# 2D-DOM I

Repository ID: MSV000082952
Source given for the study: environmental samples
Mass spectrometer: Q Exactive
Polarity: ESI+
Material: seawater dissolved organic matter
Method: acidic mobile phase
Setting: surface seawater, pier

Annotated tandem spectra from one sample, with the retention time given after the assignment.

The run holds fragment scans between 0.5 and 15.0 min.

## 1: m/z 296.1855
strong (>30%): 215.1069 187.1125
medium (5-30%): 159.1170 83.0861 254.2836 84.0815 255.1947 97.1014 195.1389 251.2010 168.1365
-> Ion formula C16H26NO4+; adduct and structure open. Retention time: 599 s.
Assigned peaks: 83.0861: C6H11+; 97.1014: C7H13+; 159.1170: C12H15+; 187.1125: C13H15O+; 195.1389: C12H19O2+; 215.1069: C14H15O2+ (loss of C2H11NO2)

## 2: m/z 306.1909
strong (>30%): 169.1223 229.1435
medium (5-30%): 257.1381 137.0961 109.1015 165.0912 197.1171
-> Ion formula C14H28NO6+; adduct and structure open. Class: Fatty Acyls. Retention time: 527 s.
Assigned peaks: 109.1015: C8H13+; 137.0961: C9H13O+; 165.0912: C10H13O2+; 169.1223: C10H17O2+; 197.1171: C11H17O3+; 229.1435: C12H21O4+ (loss of C2H7NO2); 257.1381: C13H21O5+ (loss of CH7NO)

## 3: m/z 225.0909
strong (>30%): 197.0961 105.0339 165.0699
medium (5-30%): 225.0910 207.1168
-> Ion formula C15H13O2+; adduct and structure open. Retention time: 588 s.
Assigned peaks: 105.0339: C7H5O+; 165.0699: C13H9+ (loss of C2H4O2); 197.0961: C14H13O+ (loss of CO); 225.0910: C15H13O2+ (precursor)

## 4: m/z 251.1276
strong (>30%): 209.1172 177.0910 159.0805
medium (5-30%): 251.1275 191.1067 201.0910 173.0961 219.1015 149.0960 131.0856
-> Ion formula C14H19O4+; adduct and structure open. Retention time: 597 s.
Assigned peaks: 131.0856: C10H11+; 149.0960: C10H13O+; 159.0805: C11H11O+ (loss of C3H8O3); 173.0961: C12H13O+ (loss of C2H6O3); 177.0910: C11H13O2+ (loss of C3H6O2); 191.1067: C12H15O2+ (loss of C2H4O2); 201.0910: C13H13O2+ (loss of CH6O2); 209.1172: C12H17O3+ (loss of C2H2O); 219.1015: C13H15O3+ (loss of CH4O); 251.1275: C14H19O4+ (precursor)

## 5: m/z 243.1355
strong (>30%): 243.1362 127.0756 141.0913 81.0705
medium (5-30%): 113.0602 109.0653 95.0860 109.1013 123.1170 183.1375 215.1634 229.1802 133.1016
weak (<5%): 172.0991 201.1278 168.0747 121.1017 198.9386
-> Ion formula C14H20NaO2+; adduct and structure open. Another ion of the same compound would help confirm this. Retention time: 612 s.
Assigned peaks: 81.0705: C6H9+; 95.0860: C7H11+; 109.0653: C7H9O+; 109.1013: C8H13+; 113.0602: C6H9O2+; 121.1017: C9H13+; 123.1170: C9H15+; 127.0756: C7H11O2+; 133.1016: C10H13+; 141.0913: C8H13O2+; 183.1375: C11H19O2+ (loss of C3HNa); 201.1278: C14H17O+ (loss of H3NaO); 243.1362: C14H20NaO2+ (precursor)

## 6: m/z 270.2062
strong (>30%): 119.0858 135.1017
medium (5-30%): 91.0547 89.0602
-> Likely formula C15H24O3 ([M+NH4]+, ion C15H28NO3+). Class: Benzene and substituted derivatives. Retention time: 571 s.
Assigned peaks: 91.0547: C7H7+; 119.0858: C9H11+; 135.1017: C6H15O3+
Candidates for C15H24O3 [M+NH4]+, with the chance of each: 2-[2-(2-ethoxyethoxy)ethoxy]propan-2-ylbenzene, CCOCCOCCOC(C)(C)c1ccccc1, p=0.41; other, p=0.59

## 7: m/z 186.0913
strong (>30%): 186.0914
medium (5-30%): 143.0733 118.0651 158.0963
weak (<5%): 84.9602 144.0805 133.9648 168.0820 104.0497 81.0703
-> Ion formula C12H12NO+; adduct and structure open. Retention time: 579 s.
Assigned peaks: 81.0703: C6H9+; 104.0497: C7H6N+ (loss of C5H6O); 118.0651: C8H8N+ (loss of C4H4O); 143.0733: C10H9N+•; 144.0805: C10H10N+ (loss of C2H2O); 158.0963: C11H12N+ (loss of CO); 168.0820: C12H10N+ (loss of H2O); 186.0914: C12H12NO+ (precursor)

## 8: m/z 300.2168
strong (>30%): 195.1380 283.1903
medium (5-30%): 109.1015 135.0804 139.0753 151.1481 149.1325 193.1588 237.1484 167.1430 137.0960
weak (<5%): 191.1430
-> Ion formula C16H30NO4+; adduct and structure open. Retention time: 604 s.
Assigned peaks: 109.1015: C8H13+; 135.0804: C9H11O+; 137.0960: C9H13O+; 139.0753: C8H11O2+; 149.1325: C11H17+; 151.1481: C11H19+; 167.1430: C11H19O+; 191.1430: C13H19O+; 193.1588: C13H21O+; 195.1380: C12H19O2+; 237.1484: C14H21O3+ (loss of C2H9NO); 283.1903: C16H27O4+ (loss of NH3)

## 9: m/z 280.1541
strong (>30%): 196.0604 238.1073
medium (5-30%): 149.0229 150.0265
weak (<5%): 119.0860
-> Ion formula C15H22NO4+; adduct and structure open. Retention time: 607 s.
Assigned peaks: 119.0860: C9H11+; 149.0229: C8H5O3+; 196.0604: C9H10NO4+ (loss of C6H12); 238.1073: C12H16NO4+ (loss of C3H6)

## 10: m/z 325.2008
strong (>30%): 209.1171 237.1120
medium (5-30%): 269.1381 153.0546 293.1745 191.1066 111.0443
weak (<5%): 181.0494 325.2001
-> Best ion formula, uncertain: C18H29O5+. Retention time: 605 s.
Assigned peaks: 111.0443: C6H7O2+; 153.0546: C8H9O3+; 181.0494: C9H9O4+; 191.1066: C12H15O2+; 209.1171: C12H17O3+; 237.1120: C13H17O4+ (loss of C5H12O); 269.1381: C14H21O5+ (loss of C4H8); 293.1745: C17H25O4+ (loss of CH4O); 325.2001: C18H29O5+ (precursor)

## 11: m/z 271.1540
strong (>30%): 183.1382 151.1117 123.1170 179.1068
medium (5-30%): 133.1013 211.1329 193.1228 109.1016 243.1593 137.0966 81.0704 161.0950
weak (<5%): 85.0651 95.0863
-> Ion formula C14H23O5+; adduct and structure open. Retention time: 564 s.
Assigned peaks: 81.0704: C6H9+; 85.0651: C5H9O+; 95.0863: C7H11+; 109.1016: C8H13+; 123.1170: C9H15+; 133.1013: C10H13+; 137.0966: C9H13O+; 151.1117: C10H15O+; 179.1068: C11H15O2+ (loss of C3H8O3); 183.1382: C11H19O2+ (loss of C3H4O3); 193.1228: C12H17O2+ (loss of C2H6O3); 211.1329: C12H19O3+ (loss of C2H4O2); 243.1593: C13H23O4+ (loss of CO)

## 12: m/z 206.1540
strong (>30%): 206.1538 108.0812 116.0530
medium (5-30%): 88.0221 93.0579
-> Likely formula C13H19NO ([M+H]+, ion C13H20NO+). Class: Benzene and substituted derivatives. Retention time: 536 s.
Assigned peaks: 108.0812: C7H10N+ (loss of C6H10O); 206.1538: C13H20NO+ (precursor)
Candidates for C13H19NO [M+H]+, with the chance of each: 3-methyl-N-(4-methylphenyl)pentanamide, CCC(C)CC(=O)Nc1ccc(C)cc1, p=0.35; 2,3-dimethyl-N-(4-methylphenyl)butanamide, Cc1ccc(NC(=O)C(C)C(C)C)cc1, p=0.11; N-(4-methylphenyl)hexanamide, CCCCCC(=O)Nc1ccc(C)cc1, p=0.08; CCCCc1ccc(NC(C)=O)c(C)c1, p=0.04; 4-methyl-N-(4-methylphenyl)pentanamide, Cc1ccc(NC(=O)CCC(C)C)cc1, p=0.03; other, p=0.39

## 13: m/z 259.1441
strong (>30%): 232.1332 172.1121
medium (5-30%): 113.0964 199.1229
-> Likely formula C15H18N2O2 ([M+H]+, ion C15H19N2O2+). Retention time: 560 s.
Assigned peaks: 113.0964: C7H13O+; 172.1121: C12H14N+ (loss of C3H5NO2); 199.1229: C13H15N2+ (loss of C2H4O2); 232.1332: C14H18NO2+ (loss of HCN)
Candidates for C15H18N2O2 [M+H]+, with the chance of each: COC(=O)C1Cc2c([nH]c3ccccc23)C(C)(C)N1, p=0.12; other, p=0.88

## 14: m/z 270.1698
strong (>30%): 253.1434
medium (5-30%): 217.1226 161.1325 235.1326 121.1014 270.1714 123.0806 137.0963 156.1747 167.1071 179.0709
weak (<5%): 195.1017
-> Ion formula C14H24NO4+; adduct and structure open. Retention time: 537 s.
Assigned peaks: 121.1014: C9H13+; 123.0806: C8H11O+; 137.0963: C9H13O+; 156.1747: C10H22N+; 161.1325: C12H17+; 167.1071: C10H15O2+; 195.1017: C11H15O3+ (loss of C3H9NO); 217.1226: C14H17O2+ (loss of 2 H2O + NH3); 235.1326: C14H19O3+ (loss of H2O + NH3); 253.1434: C14H21O4+ (loss of NH3); 270.1714: C14H24NO4+ (precursor)

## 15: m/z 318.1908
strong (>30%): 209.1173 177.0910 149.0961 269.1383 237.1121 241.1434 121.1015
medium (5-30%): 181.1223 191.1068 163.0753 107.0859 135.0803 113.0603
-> Likely formula C15H24O6 ([M+NH4]+, ion C15H28NO6+). Retention time: 566 s.
Assigned peaks: 107.0859: C8H11+; 113.0603: C6H9O2+; 121.1015: C9H13+; 135.0803: C9H11O+; 149.0961: C10H13O+; 163.0753: C10H11O2+; 181.1223: C11H17O2+; 191.1068: C12H15O2+; 209.1173: C12H17O3+; 237.1121: C13H17O4+ (loss of C2H11NO2); 241.1434: C13H21O4+ (loss of C2H7NO2); 269.1383: C14H21O5+ (loss of CH7NO)

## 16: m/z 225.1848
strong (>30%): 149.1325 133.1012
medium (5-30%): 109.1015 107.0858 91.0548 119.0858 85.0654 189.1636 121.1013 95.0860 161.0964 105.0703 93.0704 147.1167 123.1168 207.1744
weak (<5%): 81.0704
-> Likely formula C14H24O2 ([M+H]+, ion C14H25O2+). Retention time: 573 s.
Assigned peaks: 81.0704: C6H9+; 85.0654: C5H9O+; 91.0548: C7H7+; 93.0704: C7H9+; 95.0860: C7H11+; 105.0703: C8H9+; 107.0858: C8H11+; 109.1015: C8H13+; 119.0858: C9H11+; 121.1013: C9H13+; 123.1168: C9H15+; 147.1167: C11H15+ (loss of C3H10O2); 149.1325: C11H17+ (loss of C3H8O2); 189.1636: C14H21+ (loss of 2 H2O); 207.1744: C14H23O+ (loss of H2O)

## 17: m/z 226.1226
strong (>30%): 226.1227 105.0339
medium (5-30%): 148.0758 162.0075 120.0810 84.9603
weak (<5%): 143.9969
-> Likely formula C15H15NO ([M+H]+, ion C15H16NO+). Class: Benzene and substituted derivatives. Retention time: 532 s.
Assigned peaks: 105.0339: C7H5O+; 120.0810: C8H10N+; 148.0758: C9H10NO+ (loss of C6H6); 226.1227: C15H16NO+ (precursor)

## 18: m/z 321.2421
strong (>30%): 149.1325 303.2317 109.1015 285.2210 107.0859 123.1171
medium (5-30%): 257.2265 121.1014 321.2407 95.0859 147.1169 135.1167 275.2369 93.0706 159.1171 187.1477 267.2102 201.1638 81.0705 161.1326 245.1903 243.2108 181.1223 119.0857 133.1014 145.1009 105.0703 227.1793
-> Ion formula C20H33O3+; adduct and structure open. Class: Prenol lipids. Retention time: 614 s.
Assigned peaks: 81.0705: C6H9+; 93.0706: C7H9+; 95.0859: C7H11+; 105.0703: C8H9+; 107.0859: C8H11+; 109.1015: C8H13+; 119.0857: C9H11+; 121.1014: C9H13+; 123.1171: C9H15+; 133.1014: C10H13+; 135.1167: C10H15+; 145.1009: C11H13+; 147.1169: C11H15+; 149.1325: C11H17+; 159.1171: C12H15+; 161.1326: C12H17+; 181.1223: C11H17O2+; 187.1477: C14H19+; 201.1638: C15H21+; 227.1793: C17H23+ (loss of C3H10O3); 243.2108: C18H27+ (loss of C2H6O3); 245.1903: C17H25O+ (loss of C3H8O2); 257.2265: C19H29+ (loss of CH2O2 + H2O); 267.2102: C20H27+ (loss of 3 H2O); 275.2369: C19H31O+ (loss of CH2O2); 285.2210: C20H29O+ (loss of 2 H2O); 303.2317: C20H31O2+ (loss of H2O); 321.2407: C20H33O3+ (precursor)

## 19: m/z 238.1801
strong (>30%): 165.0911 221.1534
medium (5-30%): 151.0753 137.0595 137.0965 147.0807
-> Ion formula C14H24NO2+; adduct and structure open. Retention time: 612 s.
Assigned peaks: 137.0595: C8H9O2+; 137.0965: C9H13O+; 151.0753: C9H11O2+ (loss of C5H13N); 165.0911: C10H13O2+ (loss of C4H11N); 221.1534: C14H21O2+ (loss of NH3)

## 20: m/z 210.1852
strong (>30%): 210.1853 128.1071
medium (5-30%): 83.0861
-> Likely formula C13H23NO ([M+H]+, ion C13H24NO+). Retention time: 587 s.
Assigned peaks: 83.0861: C6H11+; 128.1071: C7H14NO+ (loss of C6H10); 210.1853: C13H24NO+ (precursor)
Candidates for C13H23NO [M+H]+, with the chance of each: N,N-dicyclohexylformamide, O=CN(C1CCCCC1)C1CCCCC1, p=0.40; N-cyclohexylcyclohexanecarboxamide, O=C(NC1CCCCC1)C1CCCCC1, p=0.07; other, p=0.53

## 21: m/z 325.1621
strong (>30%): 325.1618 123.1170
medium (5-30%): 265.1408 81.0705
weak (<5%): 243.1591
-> Likely formula C15H26O6 ([M+Na]+, ion C15H26NaO6+). Class: Carboxylic acids and derivatives. Retention time: 570 s.
Assigned peaks: 81.0705: C6H9+; 123.1170: C9H15+; 243.1591: C13H23O4+ (loss of C2H3NaO2); 265.1408: C13H22NaO4+ (loss of C2H4O2); 325.1618: C15H26NaO6+ (precursor)
Candidates for C15H26O6 [M+Na]+, with the chance of each: (3,6-diacetyloxy-2,4-dimethylheptyl) acetate, CC(=O)OCC(C)C(OC(C)=O)C(C)CC(C)OC(C)=O, p=0.05; [(3R,4S,6R)-4,6-diacetyloxy-7-methyloctan-3-yl] acetate, CCC(OC(C)=O)C(CC(OC(C)=O)C(C)C)OC(C)=O, p=0.04; CCCCCC(OC(C)=O)C(CCOC(C)=O)OC(C)=O (in silico), p=0.03; other, p=0.88

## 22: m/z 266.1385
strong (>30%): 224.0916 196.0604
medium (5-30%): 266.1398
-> Ion formula C14H20NO4+; adduct and structure open. Retention time: 581 s.
Assigned peaks: 196.0604: C9H10NO4+ (loss of C5H10); 224.0916: C11H14NO4+ (loss of C3H6); 266.1398: C14H20NO4+ (precursor)
